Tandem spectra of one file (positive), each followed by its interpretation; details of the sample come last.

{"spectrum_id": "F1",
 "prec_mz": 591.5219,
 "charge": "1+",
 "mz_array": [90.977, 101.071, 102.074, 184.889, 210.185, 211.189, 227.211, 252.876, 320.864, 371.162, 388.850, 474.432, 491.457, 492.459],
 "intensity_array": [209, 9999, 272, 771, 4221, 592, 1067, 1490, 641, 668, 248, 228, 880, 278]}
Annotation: No confident match or formula. RT = 727 s

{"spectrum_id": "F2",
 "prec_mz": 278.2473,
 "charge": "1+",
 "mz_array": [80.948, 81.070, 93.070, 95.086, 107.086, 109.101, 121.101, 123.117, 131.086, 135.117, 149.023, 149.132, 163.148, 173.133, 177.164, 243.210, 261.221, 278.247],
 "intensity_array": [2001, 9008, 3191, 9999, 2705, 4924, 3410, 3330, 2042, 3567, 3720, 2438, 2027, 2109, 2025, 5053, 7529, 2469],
 "assignment": ["", "C6H9+", "C7H9+", "C7H11+", "C8H11+", "C8H13+", "C9H13+", "C9H15+", "C10H11+", "C10H15+", "", "C11H17+", "C12H19+", "", "C13H21+", "C18H27+ (H2O + NH3 lost)", "C18H29O+ (NH3 lost)", "C18H32NO+ (precursor)"]}
Annotation: The ion is C18H32NO+. (p = 0.96). RT = 592 s

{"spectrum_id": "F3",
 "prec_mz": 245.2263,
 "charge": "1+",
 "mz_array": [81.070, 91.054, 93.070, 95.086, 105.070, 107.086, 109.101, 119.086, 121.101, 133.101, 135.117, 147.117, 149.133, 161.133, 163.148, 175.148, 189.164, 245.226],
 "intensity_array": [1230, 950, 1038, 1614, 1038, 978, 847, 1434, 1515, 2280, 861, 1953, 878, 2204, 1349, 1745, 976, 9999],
 "assignment": ["C6H9+", "C7H7+", "C7H9+", "C7H11+", "C8H9+", "C8H11+", "C8H13+", "C9H11+", "C9H13+", "C10H13+", "C10H15+", "C11H15+ (C7H14 lost)", "C11H17+ (C7H12 lost)", "C12H17+ (C6H12 lost)", "C12H19+ (C6H10 lost)", "C13H19+ (C5H10 lost)", "C14H21+ (C4H8 lost)", "C18H29+ (precursor)"]}
Annotation: The ion is C18H29+. (p = 1.00). RT = 655 s

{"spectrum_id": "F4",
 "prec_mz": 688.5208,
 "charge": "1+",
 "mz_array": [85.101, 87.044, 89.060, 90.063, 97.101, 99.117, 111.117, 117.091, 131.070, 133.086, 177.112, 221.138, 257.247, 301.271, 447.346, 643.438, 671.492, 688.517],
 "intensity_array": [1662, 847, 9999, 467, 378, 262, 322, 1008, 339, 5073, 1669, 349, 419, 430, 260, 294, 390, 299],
 "assignment": ["C6H13+", "C4H7O2+", "C4H9O2+", "", "C7H13+", "C7H15+", "C8H15+", "C6H13O2+", "C6H11O3+", "C6H13O3+", "C8H17O4+", "C10H21O5+", "C16H33O2+", "", "", "", "C34H71O12+ (NH3 lost)", "C34H74NO12+ (precursor)"]}
Annotation: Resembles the [M+NH4]+ spectrum of Polidocanol (CCCCCCCCCCCCOCCOCCOCCOCCOCCOCCOCCOCCOCCO, m/z 600.4681); the precursor differs by +C4H8O2. Likely C34H70O12, observed as [M+NH4]+. Treat the relationship as a lead only. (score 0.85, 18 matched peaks). RT = 647 s

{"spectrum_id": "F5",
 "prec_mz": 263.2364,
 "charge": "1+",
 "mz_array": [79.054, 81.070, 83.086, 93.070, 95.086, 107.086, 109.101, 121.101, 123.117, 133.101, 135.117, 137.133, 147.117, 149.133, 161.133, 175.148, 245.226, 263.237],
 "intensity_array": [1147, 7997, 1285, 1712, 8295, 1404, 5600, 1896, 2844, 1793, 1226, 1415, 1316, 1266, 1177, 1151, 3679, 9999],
 "assignment": ["C6H7+", "C6H9+", "C6H11+", "C7H9+", "C7H11+", "C8H11+", "C8H13+", "C9H13+", "C9H15+", "C10H13+", "C10H15+", "C10H17+", "C11H15+", "C11H17+", "C12H17+", "C13H19+ (C5H12O lost)", "C18H29+ (H2O lost)", "C18H31O+ (precursor)"]}
Annotation: The ion is C18H31O+. (p = 1.00). RT = 654 s

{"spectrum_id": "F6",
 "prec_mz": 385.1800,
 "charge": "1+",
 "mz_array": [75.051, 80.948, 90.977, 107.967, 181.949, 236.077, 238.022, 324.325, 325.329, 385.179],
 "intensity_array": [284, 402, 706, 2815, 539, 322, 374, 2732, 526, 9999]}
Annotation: No annotation. RT = 707 s

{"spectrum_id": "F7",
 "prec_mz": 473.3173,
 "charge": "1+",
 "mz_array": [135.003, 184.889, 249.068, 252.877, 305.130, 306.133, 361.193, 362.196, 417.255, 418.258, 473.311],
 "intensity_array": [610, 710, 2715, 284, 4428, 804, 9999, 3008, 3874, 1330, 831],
 "assignment": ["", "", "C13H14O3P+", "", "C17H22O3P+", "", "C21H30O3P+", "", "C25H38O3P+ (C4H8 lost)", "", ""]}
Annotation: C29H46O3P+; most likely C29H45O3P as [M+H]+. No structure assigned. (p = 0.94). RT = 713 s.
Structure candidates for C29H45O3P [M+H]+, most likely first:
  CC(C)(C)c1ccc(OP(C)(=O)Oc2ccc(C(C)(C)C)cc2C(C)(C)C)c(C(C)(C)C)c1: 25%
  bis(2,4-ditert-butylphenyl) methyl phosphite, COP(Oc1ccc(C(C)(C)C)cc1C(C)(C)C)Oc1ccc(C(C)(C)C)cc1C(C)(C)C: 14%
  Cc1cc(C(C)(C)C)c(OP(O)Oc2ccc(C(C)(C)C)cc2C(C)(C)C)c(C(C)(C)C)c1: 11%
  not listed: 50%

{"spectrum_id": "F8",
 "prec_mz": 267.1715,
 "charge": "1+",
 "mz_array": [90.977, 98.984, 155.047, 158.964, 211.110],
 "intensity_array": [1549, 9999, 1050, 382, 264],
 "assignment": ["", "H4O4P+", "C4H12O4P+", "", ""]}
Annotation: Tributyl phosphate, CCCCOP(=O)(OCCCC)OCCCC; C12H27O4P, [M+H]+. No standard was run. (p = 0.93). RT = 614 s.
Structure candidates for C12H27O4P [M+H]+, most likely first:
  Tributyl phosphate, CCCCOP(=O)(OCCCC)OCCCC: 93%
  not listed: 7%

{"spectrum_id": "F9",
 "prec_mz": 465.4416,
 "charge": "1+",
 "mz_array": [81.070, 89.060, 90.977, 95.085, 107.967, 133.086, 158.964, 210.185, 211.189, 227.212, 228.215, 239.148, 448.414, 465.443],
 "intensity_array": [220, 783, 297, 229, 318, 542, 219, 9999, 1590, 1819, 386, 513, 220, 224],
 "assignment": ["", "", "", "", "", "", "", "C13H24NO+", "", "C13H27N2O+", "", "", "", "C29H57N2O2+ (precursor)"]}
Annotation: The ion is C29H57N2O2+. (p = 0.96). RT = 690 s

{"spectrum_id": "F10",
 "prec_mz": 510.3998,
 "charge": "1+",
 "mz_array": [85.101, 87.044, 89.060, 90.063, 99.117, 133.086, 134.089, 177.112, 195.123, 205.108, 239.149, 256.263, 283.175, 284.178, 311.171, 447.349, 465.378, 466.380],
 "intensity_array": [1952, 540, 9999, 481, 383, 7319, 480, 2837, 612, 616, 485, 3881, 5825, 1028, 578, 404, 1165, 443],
 "assignment": ["C6H13+", "C4H7O2+", "C4H9O2+", "", "", "C6H13O3+", "", "C8H17O4+", "C8H19O5+", "C9H17O5+", "C10H23O6+", "C16H34NO+", "C12H27O7+", "", "C13H27O8+", "", "C25H53O7+ (CH3NO lost)", ""]}
Annotation: The ion is C26H56NO8+. (p = 0.90). RT = 671 s

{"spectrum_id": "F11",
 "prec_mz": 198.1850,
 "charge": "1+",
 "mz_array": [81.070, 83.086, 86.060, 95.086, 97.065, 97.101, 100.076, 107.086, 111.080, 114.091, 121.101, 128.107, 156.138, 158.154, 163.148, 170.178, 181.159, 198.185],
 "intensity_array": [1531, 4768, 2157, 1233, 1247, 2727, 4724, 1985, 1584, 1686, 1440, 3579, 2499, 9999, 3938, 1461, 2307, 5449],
 "assignment": ["C6H9+", "C6H11+", "C4H8NO+", "C7H11+", "C6H9O+", "C7H13+", "C5H10NO+ (C7H14 lost)", "C8H11+ (C4H13NO lost)", "C7H11O+ (C5H13N lost)", "C6H12NO+ (C6H12 lost)", "C9H13+ (C3H11NO lost)", "C7H14NO+ (C5H10 lost)", "C9H18NO+ (C3H6 lost)", "C9H20NO+ (C3H4 lost)", "C12H19+ (H2O + NH3 lost)", "", "C12H21O+ (NH3 lost)", "C12H24NO+ (precursor)"]}
Annotation: C12H24NO+; most likely C12H23NO as [M+H]+. No structure assigned. (p = 0.82). RT = 682 s

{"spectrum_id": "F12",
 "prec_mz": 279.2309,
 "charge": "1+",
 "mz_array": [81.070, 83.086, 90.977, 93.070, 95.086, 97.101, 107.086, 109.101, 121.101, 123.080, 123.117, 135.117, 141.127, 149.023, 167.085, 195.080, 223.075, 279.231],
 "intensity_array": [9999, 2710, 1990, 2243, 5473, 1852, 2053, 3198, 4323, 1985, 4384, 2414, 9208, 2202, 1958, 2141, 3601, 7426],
 "assignment": ["C6H9+", "C6H11+", "", "C7H9+", "C7H11+", "C7H13+", "C8H11+", "C8H13+", "C9H13+", "C8H11O+", "C9H15+", "C10H15+", "C9H17O+", "", "", "", "", "C18H31O2+ (precursor)"]}
Annotation: The ion is C18H31O2+. (p = 0.95). RT = 616 s

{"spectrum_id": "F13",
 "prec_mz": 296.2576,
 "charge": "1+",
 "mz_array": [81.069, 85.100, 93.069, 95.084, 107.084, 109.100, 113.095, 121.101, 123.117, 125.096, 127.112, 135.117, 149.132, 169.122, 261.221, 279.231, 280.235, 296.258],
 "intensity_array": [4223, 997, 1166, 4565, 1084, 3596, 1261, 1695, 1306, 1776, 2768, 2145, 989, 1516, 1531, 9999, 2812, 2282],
 "assignment": ["", "", "", "", "", "", "", "C9H13+", "C9H15+", "C8H13O+", "C8H15O+", "C10H15+", "C11H17+", "C10H17O2+", "C18H29O+ (H2O + NH3 lost)", "C18H31O2+ (NH3 lost)", "", "C18H34NO2+ (precursor)"]}
Annotation: The ion is C18H34NO2+. (p = 1.00). RT = 612 s

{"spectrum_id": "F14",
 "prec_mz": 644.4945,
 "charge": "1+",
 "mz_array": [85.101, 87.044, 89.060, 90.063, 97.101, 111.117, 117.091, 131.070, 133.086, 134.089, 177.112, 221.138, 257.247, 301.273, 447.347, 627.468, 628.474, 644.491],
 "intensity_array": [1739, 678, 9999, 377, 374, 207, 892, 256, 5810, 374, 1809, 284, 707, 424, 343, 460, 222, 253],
 "assignment": ["C6H13+", "C4H7O2+", "C4H9O2+", "", "C7H13+", "C8H15+", "C6H13O2+", "C6H11O3+", "C6H13O3+", "", "C8H17O4+", "C10H21O5+", "C16H33O2+", "C18H37O3+", "", "C32H67O11+ (NH3 lost)", "", "C32H70NO11+ (precursor)"]}
Annotation: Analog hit: Polidocanol | CCCCCCCCCCCCOCCOCCOCCOCCOCCOCCOCCOCCOCCO | [M+NH4]+ | delta +44.0262 | +C2H4O. That gives C32H66O11 ([M+NH4]+). Treat the relationship as a lead only. RT = 648 s

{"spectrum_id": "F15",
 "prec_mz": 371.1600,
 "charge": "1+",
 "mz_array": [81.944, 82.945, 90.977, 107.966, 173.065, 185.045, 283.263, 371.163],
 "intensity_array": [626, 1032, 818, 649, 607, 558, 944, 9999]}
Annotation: Unknown. RT = 727 s

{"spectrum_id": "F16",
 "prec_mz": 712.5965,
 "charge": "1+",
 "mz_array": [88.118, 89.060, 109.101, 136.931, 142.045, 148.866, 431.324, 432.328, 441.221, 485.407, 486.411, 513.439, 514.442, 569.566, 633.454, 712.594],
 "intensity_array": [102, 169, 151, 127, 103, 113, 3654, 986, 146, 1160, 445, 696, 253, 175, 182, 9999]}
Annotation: Unassigned. RT = 721 s

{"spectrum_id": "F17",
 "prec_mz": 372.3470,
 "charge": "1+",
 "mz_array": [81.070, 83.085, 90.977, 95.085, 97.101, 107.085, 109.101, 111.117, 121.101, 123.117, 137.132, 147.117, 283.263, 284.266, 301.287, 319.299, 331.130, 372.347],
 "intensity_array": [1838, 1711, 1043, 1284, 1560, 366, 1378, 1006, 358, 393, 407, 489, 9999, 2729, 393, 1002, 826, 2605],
 "assignment": ["C6H9+", "C6H11+", "", "C7H11+", "C7H13+", "", "C8H13+", "C8H15+", "", "", "C10H17+", "C11H15+", "C18H35O2+ (C4H11NO lost)", "", "", "C22H39O+ (2 H2O + NH3 lost)", "", "C22H46NO3+ (precursor)"]}
Annotation: The ion is C22H46NO3+. (p = 0.98). RT = 623 s

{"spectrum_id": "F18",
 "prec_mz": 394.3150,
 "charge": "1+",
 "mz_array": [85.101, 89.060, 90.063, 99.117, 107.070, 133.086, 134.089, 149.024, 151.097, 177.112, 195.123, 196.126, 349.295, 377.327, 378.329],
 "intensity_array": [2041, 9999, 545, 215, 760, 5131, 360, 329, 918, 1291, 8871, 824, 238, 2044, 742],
 "assignment": ["C6H13+", "C4H9O2+", "", "", "C4H11O3+", "C6H13O3+", "", "", "C6H15O4+", "C8H17O4+", "C8H19O5+", "", "", "", ""]}
Annotation: C20H44NO6+; most likely C20H40O6 as [M+NH4]+. No structure assigned. (p = 0.92). RT = 659 s.
Structure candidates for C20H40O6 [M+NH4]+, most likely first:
  CCCCCCCCCCCOCCOCCOCCOCCOC=O (in silico): 11%
  CCCCCCCCC=COCCOCCOCCOCCOCCO (in silico): 3%
  not listed: 86%

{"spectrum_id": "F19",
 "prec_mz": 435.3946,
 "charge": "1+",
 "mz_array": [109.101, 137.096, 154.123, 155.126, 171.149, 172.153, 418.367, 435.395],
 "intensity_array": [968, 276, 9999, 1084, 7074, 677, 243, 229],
 "assignment": ["C8H13+", "", "C9H16NO+", "", "C9H19N2O+", "", "", "C27H51N2O2+ (precursor)"]}
Annotation: The ion is C27H51N2O2+. (p = 1.00). RT = 660 s

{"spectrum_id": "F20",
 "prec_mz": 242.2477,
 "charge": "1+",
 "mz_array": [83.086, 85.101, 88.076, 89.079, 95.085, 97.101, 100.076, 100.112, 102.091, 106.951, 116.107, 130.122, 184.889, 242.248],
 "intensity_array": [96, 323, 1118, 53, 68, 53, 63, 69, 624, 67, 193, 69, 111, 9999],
 "assignment": ["C6H11+", "C6H13+", "C4H10NO+", "", "C7H11+", "C7H13+", "C5H10NO+", "C6H14N+", "C5H12NO+", "", "C6H14NO+", "C7H16NO+", "", "C15H32NO+ (precursor)"]}
Annotation: C15H32NO+; most likely C15H31NO as [M+H]+. No structure assigned. Class: Fatty Acyls. (p = 0.98). RT = 653 s.
Structure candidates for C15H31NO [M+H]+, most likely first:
  Pentadecanamide, CCCCCCCCCCCCCCC(N)=O: 45%
  not listed: 55%

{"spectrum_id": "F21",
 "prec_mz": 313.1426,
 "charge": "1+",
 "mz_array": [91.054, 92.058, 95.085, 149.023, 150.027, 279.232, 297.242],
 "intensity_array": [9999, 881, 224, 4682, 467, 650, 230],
 "assignment": ["C7H7+", "", "", "C8H5O3+", "", "", ""]}
Annotation: [M+H]+ of C19H20O4: Benzyl butyl phthalate, CCCCOC(=O)c1ccccc1C(=O)OCc1ccccc1, or an isomer much like it. Class: Benzene and substituted derivatives. (p = 0.93). RT = 631 s.
Structure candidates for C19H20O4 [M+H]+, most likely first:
  Benzyl butyl phthalate, CCCCOC(=O)c1ccccc1C(=O)OCc1ccccc1: 93%
  not listed: 7%

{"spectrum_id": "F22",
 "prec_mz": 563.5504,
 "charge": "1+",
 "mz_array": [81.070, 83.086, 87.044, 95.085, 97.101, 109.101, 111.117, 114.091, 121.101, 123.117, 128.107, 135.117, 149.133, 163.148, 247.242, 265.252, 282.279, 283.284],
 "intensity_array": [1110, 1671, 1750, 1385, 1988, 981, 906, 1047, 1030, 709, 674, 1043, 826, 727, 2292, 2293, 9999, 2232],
 "assignment": ["C6H9+", "C6H11+", "C4H7O2+", "C7H11+", "C7H13+", "C8H13+", "C8H15+", "C6H12NO+", "C9H13+", "C9H15+", "C7H14NO+", "C10H15+", "C11H17+", "C12H19+", "C18H31+", "C18H33O+", "C18H36NO+", ""]}
Annotation: The ion is C36H71N2O2+. (p = 1.00). RT = 675 s

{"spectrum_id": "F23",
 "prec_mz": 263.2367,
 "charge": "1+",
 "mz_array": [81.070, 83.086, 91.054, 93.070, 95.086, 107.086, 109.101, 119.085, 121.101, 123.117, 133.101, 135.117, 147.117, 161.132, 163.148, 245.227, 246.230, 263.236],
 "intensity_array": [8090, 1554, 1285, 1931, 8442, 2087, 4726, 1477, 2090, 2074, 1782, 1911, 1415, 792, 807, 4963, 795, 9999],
 "assignment": ["C6H9+", "C6H11+", "C7H7+", "C7H9+", "C7H11+", "C8H11+", "C8H13+", "C9H11+", "C9H13+", "C9H15+", "C10H13+", "C10H15+", "C11H15+", "C12H17+", "C12H19+", "C18H29+ (H2O lost)", "", "C18H31O+ (precursor)"]}
Annotation: The ion is C18H31O+. (p = 1.00). RT = 607 s

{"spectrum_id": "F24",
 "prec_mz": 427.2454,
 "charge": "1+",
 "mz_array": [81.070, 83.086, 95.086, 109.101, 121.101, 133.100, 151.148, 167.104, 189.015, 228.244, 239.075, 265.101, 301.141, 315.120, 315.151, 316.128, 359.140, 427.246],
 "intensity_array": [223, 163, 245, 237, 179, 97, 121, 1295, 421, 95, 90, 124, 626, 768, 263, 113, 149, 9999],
 "assignment": ["C6H9+", "C6H11+", "C7H11+", "C8H13+", "C9H13+", "C10H13+", "C11H19+", "C8H16NaO2+", "C8H6NaO4+", "", "", "", "C16H22NaO4+", "C16H20NaO5+", "", "", "", "C24H36NaO5+ (precursor)"]}
Annotation: C24H36NaO5+; most likely C24H36O5 as [M+Na]+. No structure assigned. Class: Benzene and substituted derivatives. (p = 0.93). RT = 661 s.
Structure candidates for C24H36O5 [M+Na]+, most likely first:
  CCCCC(CC)COC(=O)c1ccccc1C(=O)OCC(CC)CCC(C)=O (in silico): 8%
  2-O-octanoyl 1-O-octyl benzene-1,2-dicarboxylate, CCCCCCCCOC(=O)c1ccccc1C(=O)OC(=O)CCCCCCC: 5%
  not listed: 87%

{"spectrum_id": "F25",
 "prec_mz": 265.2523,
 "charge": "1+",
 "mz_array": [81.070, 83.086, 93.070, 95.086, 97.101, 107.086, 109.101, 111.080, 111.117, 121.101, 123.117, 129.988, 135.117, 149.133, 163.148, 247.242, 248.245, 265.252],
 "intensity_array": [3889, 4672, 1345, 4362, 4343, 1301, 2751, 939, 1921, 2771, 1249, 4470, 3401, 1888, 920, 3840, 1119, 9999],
 "assignment": ["C6H9+", "C6H11+", "C7H9+", "C7H11+", "C7H13+", "C8H11+", "C8H13+", "C7H11O+", "C8H15+", "C9H13+", "C9H15+", "", "C10H15+", "C11H17+", "C12H19+", "C18H31+ (H2O lost)", "", "C18H33O+ (precursor)"]}
Annotation: The ion is C18H33O+. May be an in-source fragment. (p = 1.00). RT = 675 s

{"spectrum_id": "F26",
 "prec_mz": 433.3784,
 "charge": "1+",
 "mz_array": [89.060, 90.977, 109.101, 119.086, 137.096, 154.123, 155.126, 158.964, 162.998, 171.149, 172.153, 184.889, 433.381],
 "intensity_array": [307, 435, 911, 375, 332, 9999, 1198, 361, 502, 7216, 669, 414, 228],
 "assignment": ["", "", "C8H13+", "", "", "C9H16NO+", "", "", "", "C9H19N2O+", "", "", "C27H49N2O2+ (precursor)"]}
Annotation: The ion is C27H49N2O2+. (p = 0.99). RT = 643 s

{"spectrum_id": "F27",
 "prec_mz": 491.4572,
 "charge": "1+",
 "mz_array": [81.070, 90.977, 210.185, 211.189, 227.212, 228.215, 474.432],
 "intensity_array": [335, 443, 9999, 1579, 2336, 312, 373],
 "assignment": ["", "", "C13H24NO+", "", "C13H27N2O+", "", ""]}
Annotation: C31H59N2O2+; most likely C31H58N2O2 as [M+H]+. No structure assigned. (p = 0.74). RT = 617 s

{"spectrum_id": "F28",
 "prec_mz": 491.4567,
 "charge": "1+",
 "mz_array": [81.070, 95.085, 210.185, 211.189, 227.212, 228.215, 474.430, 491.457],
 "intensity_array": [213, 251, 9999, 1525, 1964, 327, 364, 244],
 "assignment": ["", "", "C13H24NO+", "", "C13H27N2O+", "", "", "C31H59N2O2+ (precursor)"]}
Annotation: The ion is C31H59N2O2+. (p = 0.95). RT = 722 s

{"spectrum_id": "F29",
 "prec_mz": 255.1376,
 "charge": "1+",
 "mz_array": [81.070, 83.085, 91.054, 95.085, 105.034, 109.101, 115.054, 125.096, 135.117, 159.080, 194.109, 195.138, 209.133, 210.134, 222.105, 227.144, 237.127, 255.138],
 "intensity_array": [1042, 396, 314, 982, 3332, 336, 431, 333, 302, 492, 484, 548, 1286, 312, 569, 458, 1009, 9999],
 "assignment": ["C6H9+", "C6H11+", "C7H7+", "C7H11+", "C7H5O+", "C8H13+", "C9H7+", "C8H13O+", "C10H15+", "C11H11O+ (C6H8O lost)", "C15H14+•", "", "C16H17+ (CH2O2 lost)", "", "C16H14O+•", "C16H19O+ (CO lost)", "C17H17O+ (H2O lost)", "C17H19O2+ (precursor)"]}
Annotation: The ion is C17H19O2+. (p = 1.00). RT = 595 s

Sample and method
Instrument: Q Exactive
Study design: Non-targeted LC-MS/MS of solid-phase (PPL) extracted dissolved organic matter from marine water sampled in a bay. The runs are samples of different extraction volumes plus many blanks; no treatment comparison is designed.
Sample metadata: method: positive mode; run type: blank
Dataset: Marine DOM Hawaii K-Bay Survey
Tags: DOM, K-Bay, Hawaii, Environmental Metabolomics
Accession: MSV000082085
